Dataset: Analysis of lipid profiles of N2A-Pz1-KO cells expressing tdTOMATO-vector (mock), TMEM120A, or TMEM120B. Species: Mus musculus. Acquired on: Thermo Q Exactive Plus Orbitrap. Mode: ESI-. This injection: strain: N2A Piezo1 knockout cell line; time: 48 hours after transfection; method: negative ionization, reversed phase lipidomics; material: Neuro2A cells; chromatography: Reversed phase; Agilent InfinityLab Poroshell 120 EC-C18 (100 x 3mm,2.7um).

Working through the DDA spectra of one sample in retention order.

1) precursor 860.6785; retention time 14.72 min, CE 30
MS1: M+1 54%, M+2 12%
786.6410 ... 0.469; 494.3611 ... 0.064 C25H53NO6P-; 337.3111 ... 0.480 C22H41O2-; 311.2962 ... 0.052 C20H39O2-; 309.2799 ... 1.000 C20H37O2-; 281.2484 ... 0.119 C18H33O2-; 97.0310 ... 0.046; 78.9591 ... 0.058 O3P-
Which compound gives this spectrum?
Ion C48H95NO9P-, likely [M+CH3COO]- of C46H92NO7P; structure open. Likely class: Glycerophospholipids. Estimated probability 0.96.

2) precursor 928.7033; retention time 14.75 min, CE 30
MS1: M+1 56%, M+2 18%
854.6676 ... 0.412; 365.3425 ... 0.497 C24H45O2-; 363.3272 ... 0.078 C24H43O2-; 337.3112 ... 0.082 C22H41O2-; 309.2801 ... 0.090 C20H37O2-; 281.2485 ... 1.000 C18H33O2-; 253.2179 ... 0.089 C16H29O2-; 168.0434 ... 0.051 C4H11NO4P-; 141.0171 ... 0.056; 97.0293 ... 0.044 C5H5O2-
Identity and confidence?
[M+CH3COO]- of PC 18:1_24:1, C50H96NO8P (rule-based lipid annotation).

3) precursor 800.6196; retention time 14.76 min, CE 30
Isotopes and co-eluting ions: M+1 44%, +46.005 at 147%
800.6275 ... 0.187; 367.3575 ... 0.321 C24H47O2-; 339.3262 ... 0.152 C22H43O2-; 337.3114 ... 0.220 C22H41O2-; 309.2791 ... 0.092 C20H37O2-; 283.2635 ... 0.077 C18H35O2-; 281.2487 ... 0.460 C18H33O2-; 253.2175 ... 1.000 C16H29O2-; 168.0432 ... 0.130 C4H11NO4P-; 78.9591 ... 0.296 O3P-
Which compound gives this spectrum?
[M-H]- of PE 40:1, C45H88NO8P (rule-based lipid annotation).

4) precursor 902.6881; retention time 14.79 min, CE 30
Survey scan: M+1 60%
828.6499 ... 0.745 C47H91NO8P-; 367.3580 ... 0.361 C24H47O2-; 365.3422 ... 0.331 C24H45O2-; 339.3266 ... 0.287 C22H43O2-; 337.3112 ... 0.267 C22H41O2-; 309.2798 ... 0.125 C20H37O2-; 283.2639 ... 0.087 C18H35O2-; 281.2485 ... 0.772 C18H33O2-; 255.2331 ... 0.332 C16H31O2-; 253.2173 ... 1.000 C16H29O2-
Annotation?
Lipid: PC 40:1 (C48H94NO8P, [M+CH3COO]-).

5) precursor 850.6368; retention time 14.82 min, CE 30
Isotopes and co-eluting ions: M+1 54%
850.6368 ... 0.212 precursor; 800.6745 ... 0.111; 367.3580 ... 0.664 C24H47O2-; 305.2491 ... 0.077 C20H33O2-; 303.2329 ... 1.000 C20H31O2-; 168.0424 ... 0.069 C4H11NO4P-; 97.0323 ... 0.141; 97.0256 ... 0.058; 78.9593 ... 0.086 O3P-; 61.9884 ... 0.146
Identity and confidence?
phosphatidylethanolamine; PE 20:4_24:0; C49H90NO8P; [M-H]-.

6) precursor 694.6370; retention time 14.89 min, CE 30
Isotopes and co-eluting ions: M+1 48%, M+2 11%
634.6137 ... 1.000 C41H80NO3-; 586.5947 ... 0.077 C40H76NO-; 392.3885 ... 0.277 C26H50NO-; 378.3738 ... 0.227 C25H48NO-; 366.3735 ... 0.103 C24H48NO-; 349.3463 ... 0.073 C24H45O-; 237.2229 ... 0.086 C16H29O-; 223.2063 ... 0.091 C15H27O-; 97.0279 ... 0.170; 59.0137 ... 0.994 C2H3O2-
What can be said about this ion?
Composition C43H84NO5-; not identified further. Likely class: Sphingolipids. Estimated probability 1.00.

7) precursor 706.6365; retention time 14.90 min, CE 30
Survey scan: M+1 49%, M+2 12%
646.6144 ... 0.926 C42H80NO3-; 616.6029 ... 0.068 C41H78NO2-; 392.3897 ... 0.444 C26H50NO-; 390.3750 ... 0.271 C26H48NO-; 366.3744 ... 0.077 C24H48NO-; 349.3484 ... 0.099 C24H45O-; 261.2229 ... 0.089 C18H29O-; 237.2230 ... 0.119 C16H29O-; 235.2075 ... 0.136 C16H27O-; 59.0137 ... 1.000 C2H3O2-
What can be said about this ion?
Composition C44H84NO5-; not identified further. Likely class: Sphingolipids. Estimated probability 0.99.

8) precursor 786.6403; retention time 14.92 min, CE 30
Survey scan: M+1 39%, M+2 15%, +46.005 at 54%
786.6408 ... 0.170 precursor; 466.3282 ... 0.044 C23H49NO6P-; 365.3418 ... 0.124 C24H45O2-; 337.3112 ... 1.000 C22H41O2-; 97.0313 ... 0.062
Annotation?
Ion C45H89NO7P-, likely [M-H]- of C45H90NO7P; structure open. Likely class: Glycerophospholipids. Estimated probability 0.93.

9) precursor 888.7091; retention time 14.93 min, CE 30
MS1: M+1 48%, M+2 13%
814.6716 ... 0.444; 466.3297 ... 0.074; 365.3425 ... 1.000 C24H45O2-; 339.3248 ... 0.043 C22H43O2-; 337.3115 ... 0.430 C22H41O2-; 309.2804 ... 0.042 C20H37O2-; 281.2482 ... 0.081 C18H33O2-; 78.9593 ... 0.045 O3P-
What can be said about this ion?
Composition C50H99NO9P-; not identified further. Estimated probability 0.98.

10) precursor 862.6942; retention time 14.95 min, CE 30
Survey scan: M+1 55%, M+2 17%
788.6562 ... 0.569; 466.3267 ... 0.041; 339.3268 ... 1.000 C22H43O2-; 311.2955 ... 0.664 C20H39O2-; 255.2331 ... 0.059 C16H31O2-; 97.0301 ... 0.122 C5H5O2-
Best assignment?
Ion C48H97NO9P-, likely [M+CH3COO]- of C46H94NO7P; structure open. Estimated probability 0.94.

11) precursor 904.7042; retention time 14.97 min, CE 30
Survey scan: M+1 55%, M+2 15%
830.6666 ... 0.337; 395.3877 ... 0.072 C26H51O2-; 367.3581 ... 0.459 C24H47O2-; 255.2331 ... 1.000 C16H31O2-; 227.2019 ... 0.129 C14H27O2-; 97.0310 ... 0.097
What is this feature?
PC 16:0_24:0, C48H96NO8P, [M+CH3COO]-; phosphatidylcholine by its class-specific fragments.

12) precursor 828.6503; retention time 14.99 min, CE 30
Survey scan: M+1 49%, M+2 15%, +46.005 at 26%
828.6484 ... 0.161 precursor; 367.3581 ... 0.305 C24H47O2-; 281.2486 ... 1.000 C18H33O2-; 253.2178 ... 0.067 C16H29O2-; 97.0297 ... 0.043 C5H5O2-; 78.9591 ... 0.047 O3P-
Best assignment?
Level 3: PE 18:1_24:0 | C47H92NO8P | [M-H]-.

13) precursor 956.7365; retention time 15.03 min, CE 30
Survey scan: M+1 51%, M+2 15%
882.6977 ... 0.406; 393.3736 ... 0.532 C26H49O2-; 391.3589 ... 0.063 C26H47O2-; 365.3432 ... 0.148 C24H45O2-; 313.2942 ... 0.275; 312.2906 ... 0.404 C19H38NO2-; 309.2796 ... 0.219 C20H37O2-; 307.2638 ... 0.103 C20H35O2-; 281.2487 ... 1.000 C18H33O2-; 253.2158 ... 0.119 C16H29O2-
Which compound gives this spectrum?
phosphatidylcholine; PC 18:1_26:1; C52H100NO8P; [M+CH3COO]-.

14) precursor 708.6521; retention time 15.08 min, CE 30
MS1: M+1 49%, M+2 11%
648.6301 ... 1.000 C42H82NO3-; 408.3861 ... 0.101 C26H50NO2-; 392.3895 ... 0.659 C26H50NO-; 367.3591 ... 0.099 C24H47O2-; 366.3749 ... 0.153 C24H48NO-; 349.3463 ... 0.203 C24H45O-; 263.2386 ... 0.139 C18H31O-; 237.2227 ... 0.211 C16H29O-; 97.0291 ... 0.105 C5H5O2-; 59.0137 ... 0.964 C2H3O2-
Identity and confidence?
Ion C44H86NO5-, likely [M+CH3COO]- of C42H83NO3; structure open. Likely class: Sphingolipids. Estimated probability 0.99.

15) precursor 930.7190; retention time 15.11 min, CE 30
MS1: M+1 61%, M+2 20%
856.6838 ... 0.376; 393.3744 ... 0.055 C26H49O2-; 367.3581 ... 0.390 C24H47O2-; 365.3417 ... 0.055 C24H45O2-; 281.2486 ... 1.000 C18H33O2-; 255.2330 ... 0.081 C16H31O2-; 253.2173 ... 0.080 C16H29O2-
Identity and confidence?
PC 18:1_24:0, C50H98NO8P, [M+CH3COO]-; phosphatidylcholine by its class-specific fragments.

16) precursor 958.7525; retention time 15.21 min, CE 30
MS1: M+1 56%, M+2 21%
884.7137 ... 0.578; 421.4050 ... 0.403 C28H53O2-; 395.3895 ... 0.566 C26H51O2-; 393.3732 ... 0.103 C26H49O2-; 367.3575 ... 0.131 C24H47O2-; 309.2797 ... 0.318 C20H37O2-; 281.2487 ... 1.000 C18H33O2-; 255.2328 ... 0.144 C16H31O2-; 168.0428 ... 0.077 C4H11NO4P-; 97.0297 ... 0.077 C5H5O2-
Best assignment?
PC 18:1_26:0, C52H102NO8P, [M+CH3COO]-; phosphatidylcholine by its class-specific fragments.

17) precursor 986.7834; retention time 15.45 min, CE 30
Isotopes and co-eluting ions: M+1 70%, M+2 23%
912.7430 ... 0.645 C53H103NO8P-; 477.4674 ... 0.162 C32H61O2-; 449.4361 ... 1.000 C30H57O2-; 423.4202 ... 0.424 C28H55O2-; 421.4042 ... 0.386 C28H53O2-; 309.2805 ... 0.201 C20H37O2-; 281.2489 ... 0.382 C18H33O2-; 255.2332 ... 0.471 C16H31O2-; 227.2014 ... 0.168 C14H27O2-; 72.0251 ... 0.158
Identity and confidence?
Level 3: PC 46:1 | C54H106NO8P | [M+CH3COO]-.

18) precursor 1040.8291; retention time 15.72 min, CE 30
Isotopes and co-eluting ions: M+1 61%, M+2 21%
966.7935 ... 0.341; 697.5471 ... 0.061; 505.4979 ... 0.135 C34H65O2-; 503.4798 ... 0.088 C34H63O2-; 477.4675 ... 0.614 C32H61O2-; 449.4343 ... 0.064 C30H57O2-; 281.2485 ... 1.000 C18H33O2-; 255.2336 ... 0.080 C16H31O2-; 253.2177 ... 0.235 C16H29O2-; 97.0291 ... 0.089 C5H5O2-
What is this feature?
Ion C60H115NO10P-, likely [M+CH3COO]- of C58H112NO8P; structure open. Estimated probability 0.92.

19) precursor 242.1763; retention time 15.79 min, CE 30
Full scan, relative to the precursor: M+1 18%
242.1763 ... 1.000 precursor; 225.1499 ... 0.333 C13H21O3-; 224.1644 ... 0.030 C13H22NO2-; 200.0107 ... 0.042; 199.9748 ... 0.020; 181.1601 ... 0.187 C12H21O-; 157.9633 ... 0.026; 97.0299 ... 0.135 C5H5O2-; 59.0136 ... 0.065 C2H3O2-
Best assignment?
Ion C13H24NO3-, likely [M-H]- of C13H25NO3; structure open. Estimated probability 0.96.
Ranked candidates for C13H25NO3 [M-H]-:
- 13-amino-13-oxotridecanoic acid, NC(=O)CCCCCCCCCCCC(=O)O (in silico) (0.17)
- something else (0.83)

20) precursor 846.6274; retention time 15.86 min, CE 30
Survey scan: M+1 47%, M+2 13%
794.4883 ... 0.081; 772.5944 ... 0.239; 712.1364 ... 0.079; 545.9933 ... 0.074; 309.2799 ... 0.090 C20H37O2-; 283.2647 ... 0.254 C18H35O2-; 281.2492 ... 0.756 C18H33O2-; 267.2697 ... 0.136 C18H35O-; 97.0306 ... 0.114 C5H5O2-; 59.0138 ... 1.000 C2H3O2-
What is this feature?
Lipid: PC 18:0_18:1 (C44H86NO8P, [M+CH3COO]-).

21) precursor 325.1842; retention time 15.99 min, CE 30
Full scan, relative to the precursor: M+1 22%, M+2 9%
325.1844 ... 1.000 precursor; 265.1447 ... 0.008; 183.0121 ... 0.038 C8H7O3S-; 129.9022 ... 0.006; 121.0296 ... 0.008 C7H5O2-; 111.0168 ... 0.006; 97.0342 ... 0.006; 97.0285 ... 0.012 C5H5O2-; 60.0743 ... 0.005
What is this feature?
Ion C18H29O3S-, likely [M-H]- of C18H30O3S; structure open. Estimated probability 0.93.
Ranked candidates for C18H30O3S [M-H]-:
- Dodecylbenzenesulfonic acid, CCCCCCCCCCCCc1ccc(S(=O)(=O)O)cc1 (0.30)
- 4-dodecan-3-ylbenzenesulfonic acid, CCCCCCCCCC(CC)c1ccc(S(=O)(=O)O)cc1 (0.09)
- 3-dodecylbenzenesulfonic acid, CCCCCCCCCCCCc1cccc(S(=O)(=O)O)c1 (0.06)
- 2-dodecylbenzenesulfonic acid, CCCCCCCCCCCCc1ccccc1S(=O)(=O)O (0.04)
- 4-dodecan-4-ylbenzenesulfonic acid, CCCCCCCCC(CCC)c1ccc(S(=O)(=O)O)cc1 (0.03)
- something else (0.48)

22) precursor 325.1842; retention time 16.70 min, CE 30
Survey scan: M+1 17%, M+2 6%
325.1844 ... 1.000 precursor; 322.8220 ... 0.005; 184.0195 ... 0.011 C8H8O3S-•; 183.0120 ... 0.032 C8H7O3S-; 161.0086 ... 0.005; 121.0297 ... 0.010 C7H5O2-; 97.0324 ... 0.014; 97.0266 ... 0.008
Best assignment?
Ion C18H29O3S-, likely [M-H]- of C18H30O3S; structure open. Estimated probability 0.95.
Ranked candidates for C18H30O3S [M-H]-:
- Dodecylbenzenesulfonic acid, CCCCCCCCCCCCc1ccc(S(=O)(=O)O)cc1 (0.30)
- 4-dodecan-3-ylbenzenesulfonic acid, CCCCCCCCCC(CC)c1ccc(S(=O)(=O)O)cc1 (0.09)
- 2-dodecylbenzenesulfonic acid, CCCCCCCCCCCCc1ccccc1S(=O)(=O)O (0.09)
- 3-dodecylbenzenesulfonic acid, CCCCCCCCCCCCc1cccc(S(=O)(=O)O)c1 (0.06)
- 4-dodecan-5-ylbenzenesulfonic acid, CCCCCCCC(CCCC)c1ccc(S(=O)(=O)O)cc1 (0.04)
- something else (0.42)

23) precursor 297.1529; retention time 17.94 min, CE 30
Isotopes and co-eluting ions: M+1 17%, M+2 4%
297.1531 ... 1.000 precursor; 184.0203 ... 0.016 C8H8O3S-•; 183.0122 ... 0.042 C8H7O3S-; 131.1227 ... 0.011; 112.0239 ... 0.012; 97.0293 ... 0.039 C5H5O2-; 59.0136 ... 0.017 C2H3O2-
What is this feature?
Ion C16H25O3S-, likely [M-H]- of C16H26O3S; structure open. Estimated probability 0.92.

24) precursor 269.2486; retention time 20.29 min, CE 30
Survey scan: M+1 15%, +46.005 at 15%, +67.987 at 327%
269.2491 ... 1.000 precursor; 225.2232 ... 0.032 C15H29O-; 187.0969 ... 0.026; 97.0279 ... 0.024; 59.0138 ... 0.053 C2H3O2-; 56.9891 ... 0.019
What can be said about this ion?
Composition C17H33O2-; not identified further. Estimated probability 0.97.
Ranked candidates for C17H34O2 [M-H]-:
- pentadecan-8-yl acetate, CCCCCCCC(CCCCCCC)OC(C)=O (0.05)
- Pentadecyl acetate, CCCCCCCCCCCCCCCOC(C)=O (0.04)
- 12-Methyltetradecyl acetate, CCC(C)CCCCCCCCCCCOC(C)=O (0.03)
- something else (0.88)

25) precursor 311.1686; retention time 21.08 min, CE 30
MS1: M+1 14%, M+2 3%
311.1688 ... 1.000 precursor; 184.0199 ... 0.008 C8H8O3S-•; 183.0122 ... 0.041 C8H7O3S-; 162.9871 ... 0.006; 97.0294 ... 0.016 C5H5O2-; 59.0135 ... 0.007 C2H3O2-
Annotation?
Best ion formula, uncertain: C17H27O3S-. Estimated probability 0.64.
Ranked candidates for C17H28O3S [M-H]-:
- 4-undecylbenzenesulfonic acid, CCCCCCCCCCCc1ccc(S(=O)(=O)O)cc1 (0.22)
- 4-undecan-3-ylbenzenesulfonic acid, CCCCCCCCC(CC)c1ccc(S(=O)(=O)O)cc1 (0.07)
- something else (0.71)
